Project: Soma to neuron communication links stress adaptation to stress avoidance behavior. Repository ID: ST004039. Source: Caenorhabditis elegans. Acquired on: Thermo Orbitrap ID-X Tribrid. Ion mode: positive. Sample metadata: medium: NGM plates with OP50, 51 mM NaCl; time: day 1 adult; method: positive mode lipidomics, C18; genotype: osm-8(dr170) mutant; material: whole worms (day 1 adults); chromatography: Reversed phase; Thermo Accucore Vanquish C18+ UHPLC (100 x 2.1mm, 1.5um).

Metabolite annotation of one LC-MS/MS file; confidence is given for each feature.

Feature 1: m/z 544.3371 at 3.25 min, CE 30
above 20% of base peak: 104.1068 [C5H14NO+], 485.2636 [C23H43NaO7P+ (C3H9N lost)]
below 20%: 86.0965 [C5H12N+], 146.9822 [C2H5NaO4P+], 285.1913, 339.2896 [C21H39O3+], 486.2666, 544.3386 [precursor]
ID: Lipid LPC 18:1 (C26H52NO7P, [M+Na]+), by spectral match. The chain is known only by its carbons and double bonds. Compound class: lysophosphatidylcholine.

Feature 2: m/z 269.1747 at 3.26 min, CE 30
above 20% of base peak: 101.9841, 109.1009 [C8H13+], 121.1010 [C9H13+]
ID: Ion formula C15H25O4+; adduct and structure open. Confidence 0.93.

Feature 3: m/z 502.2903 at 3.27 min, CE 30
above 20% of base peak: 120.9657, 164.0082 [C2H8NNaO4P+], 339.2891 [C21H39O3+], 459.2481 [C21H41NaO7P+ (C2H5N lost)], 502.2969
below 20%: 67.0547 [C5H7+], 123.0815, 138.8867, 365.7840
ID: Likely formula C23H46NO7P ([M+Na]+, ion C23H46NNaO7P+). Class: Glycerophospholipids. Confidence 0.98.
